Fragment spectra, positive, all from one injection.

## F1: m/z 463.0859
287.054 100 C15H11O6+
288.057 12
463.087 16 C21H19O12+ (precursor)
Result: Ion formula C21H19O12+; adduct and structure open. Class: Flavonoids. Estimated probability 0.99. Elutes at 4.6 min.
Structure candidates, most likely first: O=C(O)C1OC(Oc2cc3c(O)cc(O)cc3[o+]c2-c2ccc(O)c(O)c2)C(O)C(O)C1O as [M]+, p=0.10 | O=C(O)C1OC(Oc2cc(O)c3cc(O)c(-c4ccc(O)c(O)c4)[o+]c3c2)C(O)C(O)C1O as [M]+, p=0.05 | Luteolin 7-glucuronide, O=C(O)C1OC(Oc2cc(O)c3c(=O)cc(-c4ccc(O)c(O)c4)oc3c2)C(O)C(O)C1O as [M+H]+, p=0.04 | not listed, p=0.81

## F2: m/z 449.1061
85.045 6
105.953 5
123.054 4
130.050 12
137.023 3
147.044 5 C9H7O2+
147.076 26
148.072 5
151.040 8
170.134 3
181.047 5
189.055 4 C11H9O3+
216.040 3
237.744 6
285.081 3
287.054 100 C15H11O6+
287.141 7
288.057 13
289.060 10
303.087 9 C16H15O6+
312.969 3
342.081 3
449.108 5 C21H21O11+ (precursor)
Result: Ion formula C21H21O11+; adduct and structure open. Class: Flavonoids. Estimated probability 1.00. Elutes at 4.6 min.

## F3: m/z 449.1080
84.043 4
130.052 17
133.026 7
139.040 6
147.078 26
151.040 14
152.043 8
165.055 6
177.057 7
181.052 4
200.011 5
214.054 5
215.987 5
225.051 7
242.047 5
268.803 3
287.055 100 C15H11O6+
288.058 21
289.057 5
303.088 11
304.085 6
337.071 5 C19H13O6+
Result: Ion formula C21H21O11+; adduct and structure open. Class: Flavonoids. Estimated probability 0.97. Elutes at 4.6 min.

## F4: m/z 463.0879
123.043 3
202.060 2
229.051 3
256.201 3
286.046 3
287.054 100 C15H11O6+
287.114 4
288.057 11
289.053 3
309.037 4 C17H9O6+
325.059 2
336.027 4
356.999 2
463.083 13 C21H19O12+ (precursor)
Result: Ion formula C21H19O12+; adduct and structure open. Class: Flavonoids. Estimated probability 0.99. Elutes at 4.7 min.
Structure candidates, most likely first: O=C(O)C1OC(Oc2cc3c(O)cc(O)cc3[o+]c2-c2ccc(O)c(O)c2)C(O)C(O)C1O as [M]+, p=0.10 | O=C(O)C1OC(Oc2cc(O)c3cc(O)c(-c4ccc(O)c(O)c4)[o+]c3c2)C(O)C(O)C1O as [M]+, p=0.05 | Luteolin 7-glucuronide, O=C(O)C1OC(Oc2cc(O)c3c(=O)cc(-c4ccc(O)c(O)c4)oc3c2)C(O)C(O)C1O as [M+H]+, p=0.04 | not listed, p=0.81

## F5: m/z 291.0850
59.892 7
68.997 13 C3HO2+
77.039 3
79.051 5
83.049 6 C5H7O+
91.054 9 C7H7+
92.058 4
95.048 7 C6H7O+
102.090 4
111.008 6
113.023 5
114.970 5
119.049 15 C8H7O+
123.044 75 C7H7O2+
124.049 6
127.039 10 C6H7O3+
129.069 4
139.038 100 C7H7O3+
140.041 14
146.963 4
148.046 6
159.045 6
161.059 7 C10H9O2+
163.037 8
165.055 18 C9H9O3+
169.050 11
179.075 6
189.053 10 C11H9O3+
207.066 10
273.076 5 C15H13O5+ (loss of H2O)
Result: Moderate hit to epicatechin, Oc1cc(O)c2c(c1)OC(c1ccc(O)c(O)c1)C(O)C2; C15H14O6 as [M+H]+. The formula is firmer than the structure. Could also be 3`,4,4`,5,7-Pentahydroxyflavan (Oc1cc(O)c2c(c1)OC(c1ccc(O)c(O)c1)CC2O). (Flavonoids). Elutes at 4.8 min.

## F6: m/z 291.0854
52.954 5
55.018 6 C3H3O+
55.056 3
65.038 10 C5H5+
68.997 12 C3HO2+
77.037 10
79.055 4
83.049 5 C5H7O+
91.054 11 C7H7+
93.031 5
97.028 5 C5H5O2+
105.071 6
111.043 9
115.056 6
119.046 6
119.074 5
123.010 4
123.044 86 C7H7O2+
123.073 3
124.046 10
125.063 5
127.043 4
138.869 6
139.038 100 C7H7O3+
139.071 5
140.042 8
140.141 4
147.048 4
161.057 5
162.937 3
165.055 25
203.061 6
207.062 10
208.069 5
237.065 4
291.081 3
Result: Level 3: C15H14O6 | [M+H]+ | epicatechin or isomer | Oc1cc(O)c2c(c1)OC(c1ccc(O)c(O)c1)C(O)C2 Ambiguous: 3`,4,4`,5,7-Pentahydroxyflavan (Oc1cc(O)c2c(c1)OC(c1ccc(O)c(O)c1)CC2O) fits too. Class: Phenylpropanoids and polyketides > Flavonoids. Elutes at 4.8 min.

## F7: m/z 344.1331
77.989 7
85.029 28 C4H5O2+
91.054 14 C7H7+
114.995 7
119.049 24 C8H7O+
127.040 5 C6H7O3+
145.051 7
147.044 100 C9H7O2+
148.048 10
165.054 60 C9H9O3+
166.058 5
171.036 5
180.083 7
180.888 8
203.100 9
Result: Likely formula C15H18O8 ([M+NH4]+, ion C15H22NO8+). Class: Organooxygen compounds. Estimated probability 0.97. Elutes at 4.9 min.
Structure candidates for C15H18O8 [M+NH4]+, most likely first: O=C(O)C=Cc1ccc(OC2OC(CO)C(O)C(O)C2O)cc1, p=0.30 | Coumaroyl Hexoside, O=C(C=Cc1ccc(O)cc1)OC1OC(CO)C(O)C(O)C1O, p=0.08 | O=C(O)C=Cc1ccccc1OC1OC(CO)C(O)C(O)C1O, p=0.05 | not listed, p=0.57

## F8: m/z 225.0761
55.935 9
59.032 14
65.039 10 C5H5+
66.077 10
76.030 12 C6H4+•
77.037 14
78.045 15 C6H6+•
85.061 8
91.054 24 C7H7+
91.071 9
95.058 9
104.025 8
105.043 15
118.044 9
119.048 37 C8H7O+
120.020 8
123.079 9
132.955 10
139.966 9
140.044 9
147.045 52
148.048 9
149.023 25 C8H5O3+ (loss of C3H8O2)
155.973 9
163.103 8
165.095 8
175.038 100 C10H7O3+ (loss of CH6O2)
179.071 8
180.071 13
191.107 8
192.044 19
192.064 12
200.973 9
207.065 35 C11H11O4+ (loss of H2O)
208.190 9
225.079 11
Result: Ion formula C11H13O5+; adduct and structure open. Estimated probability 0.98. Elutes at 5.5 min.
Structure candidates for C11H12O5 [M+H]+, most likely first: Sinapic acid, COc1cc(C=CC(=O)O)cc(OC)c1O, p=0.30 | 3-(3-hydroxy-4,5-dimethoxyphenyl)prop-2-enoic acid, COc1cc(C=CC(=O)O)cc(O)c1OC, p=0.05 | 3-(2-hydroxy-3,4-dimethoxyphenyl)prop-2-enoic acid, COc1ccc(C=CC(=O)O)c(O)c1OC, p=0.04 | not listed, p=0.61

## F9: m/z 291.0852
53.041 4
55.017 3 C3H3O+
61.045 3
65.039 3 C5H5+
67.018 2
68.997 4 C3HO2+
69.033 3
77.040 3
91.053 3
92.059 3
95.050 3 C6H7O+
98.976 3
105.033 2 C7H5O+
107.048 3 C7H7O+
111.043 9 C6H7O2+
115.055 8 C9H7+
119.050 7
123.043 76 C7H7O2+
124.046 3
134.037 3
139.039 100 C7H7O3+
140.042 9
141.043 2
141.070 3
147.043 22 C9H7O2+
147.997 2
148.050 2
161.057 6
163.037 5
163.065 2
165.053 7
169.050 6 C8H9O4+
181.047 3
186.062 3
203.073 3
207.065 18 C11H11O4+ (loss of C4H4O2)
Result: C15H14O6, [M+H]+: epicatechin or an isomer (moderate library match). Oc1cc(O)c2c(c1)OC(c1ccc(O)c(O)c1)C(O)C2 Alternative with the same formula: 3`,4,4`,5,7-Pentahydroxyflavan (Oc1cc(O)c2c(c1)OC(c1ccc(O)c(O)c1)CC2O). Belongs to Phenylpropanoids and polyketides / Flavonoids. Elutes at 5.8 min.

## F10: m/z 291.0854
55.020 2
59.048 2
65.040 4
77.038 2
83.045 2
91.053 14 C7H7+
95.048 5 C6H7O+
105.037 2
111.046 3
111.070 2
115.055 5
119.048 3 C8H7O+
119.076 3
123.043 70 C7H7O2+
124.049 4
125.048 3
127.040 4
134.124 3
137.059 4 C8H9O2+
138.032 2
139.039 100 C7H7O3+
140.041 4
147.044 13 C9H7O2+
151.039 3 C8H7O3+
157.125 2
161.059 4 C10H9O2+
163.038 5 C9H7O3+
165.054 8 C9H9O3+
179.069 3 C10H11O3+
181.050 3 C9H9O4+
182.051 3
189.052 2
207.065 22 C11H11O4+ (loss of C4H4O2)
208.070 3
273.073 2
291.081 3
Result: C15H14O6, seen as [M+H]+. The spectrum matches epicatechin, Oc1cc(O)c2c(c1)OC(c1ccc(O)c(O)c1)C(O)C2 (MSI level 2). Alternative with the same formula: 3`,4,4`,5,7-Pentahydroxyflavan (Oc1cc(O)c2c(c1)OC(c1ccc(O)c(O)c1)CC2O). Compound class: Phenylpropanoids and polyketides / Flavonoids. Elutes at 5.8 min.

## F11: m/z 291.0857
55.052 6
68.996 7 C3HO2+
85.027 5
89.035 8
90.981 13
95.048 10 C6H7O+
99.045 10 C5H7O2+
116.056 7
121.051 5
123.044 47 C7H7O2+
124.043 5
130.040 5
130.965 4
133.064 6 C9H9O+
135.045 10
139.039 100 C7H7O3+
140.061 10 C11H8+•
143.046 7
146.029 8
147.044 8 C9H7O2+
149.048 7
151.038 7 C8H7O3+
153.019 9
153.056 6
161.011 5
161.058 4 C10H9O2+
163.041 7
165.053 29 C9H9O3+
167.114 9
207.063 11 C11H11O4+ (loss of C4H4O2)
251.957 6
273.138 8
274.075 6
286.995 7
Result: Likely formula C15H14O6 ([M+H]+, ion C15H15O6+). Class: Flavonoids. Estimated probability 0.74. Elutes at 6.0 min.
Structure candidates for C15H14O6 [M+H]+, most likely first: epicatechin, Oc1cc(O)c2c(c1)OC(c1ccc(O)c(O)c1)C(O)C2, p=0.35 | Robinetinidol, Oc1ccc2c(c1)OC(c1cc(O)c(O)c(O)c1)C(O)C2, p=0.03 | not listed, p=0.62

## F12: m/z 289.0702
55.017 7 C3H3O+
69.002 6
77.039 14 C6H5+
89.039 13
93.033 28 C6H5O+
93.049 6
94.054 6
105.043 6
107.050 9 C7H7O+
111.044 19 C6H7O2+
117.031 16
123.044 93 C7H7O2+
124.049 16
127.039 20 C6H7O3+
131.049 8 C9H7O+
134.911 7
135.044 77 C8H7O2+
137.034 6
139.039 100 C7H7O3+
139.073 7
140.041 10
141.033 10
141.071 9
149.024 7 C8H5O3+
151.039 25 C8H7O3+
153.052 6
155.062 6
161.058 6 C10H9O2+
163.038 16 C9H7O3+
165.056 8
167.036 9
179.034 6 C9H7O4+
225.067 6
243.064 8 C14H11O4+ (loss of CH2O2)
271.060 15 C15H11O5+ (loss of H2O)
289.070 9 C15H13O6+ (precursor)
Result: Likely formula C15H12O6 ([M+H]+, ion C15H13O6+). Estimated probability 0.95. Elutes at 6.1 min.
Structure candidates for C15H12O6 [M+H]+, most likely first: O=C1Cc2c(O)cc(O)cc2OC1c1ccc(O)c(O)c1, p=0.13 | 2-(3,4-dihydroxyphenyl)-4H-chromene-4,5,7-triol, Oc1cc(O)c2c(c1)OC(c1ccc(O)c(O)c1)=CC2O, p=0.06 | 4-(5,7-dihydroxy-2H-chromen-3-yl)benzene-1,2,3-triol, Oc1cc(O)c2c(c1)OCC(c1ccc(O)c(O)c1O)=C2, p=0.03 | not listed, p=0.78

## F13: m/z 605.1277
89.115 10
112.072 11
123.043 29 C7H7O2+
139.039 87 C7H7O3+
140.047 14 C7H8O3+•
151.040 6
153.016 27
163.040 19
203.038 10 C4H11O9+
221.062 12
244.066 10
255.062 22
273.076 6 C15H13O5+
283.058 38 C16H11O5+
300.939 7
300.998 7
301.070 100 C16H13O6+
302.069 26
303.073 14
313.069 8 C17H13O6+
314.074 8
325.070 11 C18H13O6+
377.066 11 C21H13O7+
435.110 30
489.035 6
605.135 8
Result: Likely formula C31H24O13 ([M+H]+, ion C31H25O13+). Class: Flavonoids. Estimated probability 0.93. Elutes at 6.1 min.

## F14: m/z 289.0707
54.009 5
68.998 5 C3HO2+
79.019 5
81.037 6
82.039 5
89.053 6
93.033 32 C6H5O+
95.048 11 C6H7O+
103.055 10
105.067 6
111.043 8 C6H7O2+
115.055 10
117.033 13 C8H5O+
123.044 67 C7H7O2+
124.047 10
127.040 27
131.048 7 C9H7O+
132.051 7
135.044 100 C8H7O2+
136.047 13
137.022 12
139.039 57 C7H7O3+
141.066 10
145.065 6 C10H9O+
151.039 20 C8H7O3+
160.050 4
163.038 7 C9H7O3+
164.043 5
169.065 5 C12H9O+
179.035 6
201.052 4
241.045 5
243.057 6
249.091 5
261.069 5
272.053 5
Result: Likely formula C15H12O6 ([M+H]+, ion C15H13O6+). Estimated probability 0.94. Elutes at 6.1 min.
Structure candidates for C15H12O6 [M+H]+, most likely first: O=C1Cc2c(O)cc(O)cc2OC1c1ccc(O)c(O)c1, p=0.13 | 2-(3,4-dihydroxyphenyl)-4H-chromene-4,5,7-triol, Oc1cc(O)c2c(c1)OC(c1ccc(O)c(O)c1)=CC2O, p=0.06 | 4-(5,7-dihydroxy-2H-chromen-3-yl)benzene-1,2,3-triol, Oc1cc(O)c2c(c1)OCC(c1ccc(O)c(O)c1O)=C2, p=0.03 | not listed, p=0.78

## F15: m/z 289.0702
67.053 10 C5H7+
68.996 9 C3HO2+
89.041 7
93.034 9 C6H5O+
94.040 10 C6H6O+•
97.029 14 C5H5O2+
103.054 10 C8H7+
105.042 7
105.067 10
107.071 12
111.045 9 C6H7O2+
121.027 12
123.043 79 C7H7O2+
126.045 10
127.041 8
131.051 8
135.042 77
139.038 100 C7H7O3+
140.047 8
147.045 7
150.018 6
150.102 6
151.039 25 C8H7O3+
159.041 8
160.051 12 C10H8O2+•
165.058 14
167.032 15
168.054 9
169.066 8
177.059 6
187.040 12
188.050 6
207.066 6 C11H11O4+ (loss of C4H2O2)
243.069 7
259.058 13
271.058 7 C15H11O5+ (loss of H2O)
Result: Likely formula C15H12O6 ([M+H]+, ion C15H13O6+). Estimated probability 0.91. Elutes at 6.1 min.
Structure candidates for C15H12O6 [M+H]+, most likely first: O=C1Cc2c(O)cc(O)cc2OC1c1ccc(O)c(O)c1, p=0.13 | 2-(3,4-dihydroxyphenyl)-4H-chromene-4,5,7-triol, Oc1cc(O)c2c(c1)OC(c1ccc(O)c(O)c1)=CC2O, p=0.06 | 4-(5,7-dihydroxy-2H-chromen-3-yl)benzene-1,2,3-triol, Oc1cc(O)c2c(c1)OCC(c1ccc(O)c(O)c1O)=C2, p=0.03 | not listed, p=0.78

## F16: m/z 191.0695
51.895 8
54.085 8
65.041 8
74.949 12
76.036 8
77.037 15 C6H5+
78.045 7
83.012 9 C4H3O2+
91.053 28 C7H7+
92.062 9 C7H8+•
101.038 11 C8H5+ (loss of C3H6O3)
101.888 8
102.046 50 C8H6+•
105.046 22
107.049 15 C7H7O+ (loss of C4H4O2)
114.045 8
115.054 29 C9H7+ (loss of C2H4O3)
117.036 9
117.069 20 C9H9+ (loss of C2H2O3)
119.086 11 C9H11+ (loss of C2O3)
122.033 7
129.046 27
131.048 7
133.063 7
135.046 7
144.056 11 C10H8O+•
145.064 50 C10H9O+ (loss of CH2O2)
147.043 35 C9H7O2+ (loss of C2H4O)
147.083 17
148.046 19
163.077 17
164.077 8
173.061 35
174.067 9
176.046 75 C10H8O3+•
191.070 100 C11H11O3+ (precursor)
Result: Ion formula C11H11O3+; adduct and structure open. Estimated probability 1.00. Elutes at 6.3 min.

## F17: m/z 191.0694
75.022 7
77.041 6
79.052 5
89.040 8
91.018 6
91.054 34 C7H7+
93.048 4
101.057 4
102.046 22 C8H6+•
103.055 4
105.043 9
107.050 10 C7H7O+ (loss of C4H4O2)
115.054 24 C9H7+ (loss of C2H4O3)
116.057 4
119.050 7 C8H7O+ (loss of C3H4O2)
120.054 5
121.035 5
126.044 9
126.077 4
127.054 5 C10H7+ (loss of CH2O2 + H2O)
129.034 5 C9H5O+ (loss of C2H6O2)
131.048 14 C9H7O+ (loss of C2H4O2)
135.079 9 C9H11O+ (loss of C2O2)
144.060 5
145.064 60 C10H9O+ (loss of CH2O2)
146.069 7
147.043 36 C9H7O2+ (loss of C2H4O)
149.056 4
155.007 4
155.060 15
162.870 5
163.075 28 C10H11O2+ (loss of CO)
173.059 19 C11H9O2+ (loss of H2O)
176.046 100 C10H8O3+•
177.049 15
191.070 57 C11H11O3+ (precursor)
Result: Ion formula C11H11O3+; adduct and structure open. Estimated probability 1.00. Elutes at 6.3 min.

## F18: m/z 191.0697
68.998 3
76.031 4
77.038 12 C6H5+
91.053 20 C7H7+
101.038 7 C8H5+ (loss of C3H6O3)
102.046 43 C8H6+•
103.052 10
105.044 8
107.048 8 C7H7O+ (loss of C4H4O2)
115.054 30 C9H7+ (loss of C2H4O3)
116.062 6
117.070 6 C9H9+ (loss of C2H2O3)
119.048 5 C8H7O+ (loss of C3H4O2)
121.029 7 C7H5O2+ (loss of C4H6O)
121.065 4
126.046 6
127.055 7 C10H7+ (loss of CH2O2 + H2O)
129.036 6
130.042 5
131.050 6
135.044 5 C8H7O2+ (loss of C3H4O)
135.081 5 C9H11O+ (loss of C2O2)
144.056 6
145.065 41 C10H9O+ (loss of CH2O2)
147.044 23 C9H7O2+ (loss of C2H4O)
147.080 3
148.050 8
149.060 4
155.060 14
156.063 3
163.075 19 C10H11O2+ (loss of CO)
173.059 27 C11H9O2+ (loss of H2O)
174.065 6
176.047 100 C10H8O3+•
177.051 11
191.070 78 C11H11O3+ (precursor)
Result: Ion formula C11H11O3+; adduct and structure open. Estimated probability 1.00. Elutes at 6.3 min.

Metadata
Organism or sample type: Nepenthes x ventrata
Mass spectrometer: Bruker Daltonics maXis series
Preparation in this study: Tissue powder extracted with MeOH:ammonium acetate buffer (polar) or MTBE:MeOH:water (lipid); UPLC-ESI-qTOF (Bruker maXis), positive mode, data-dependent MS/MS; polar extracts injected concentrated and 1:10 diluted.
Material: pitcher tissue
Treatment: fed Drosophila melanogaster
Extract: polar (methanol buffer)
Method: concentrated injection, positive mode
Time: 72 h
Data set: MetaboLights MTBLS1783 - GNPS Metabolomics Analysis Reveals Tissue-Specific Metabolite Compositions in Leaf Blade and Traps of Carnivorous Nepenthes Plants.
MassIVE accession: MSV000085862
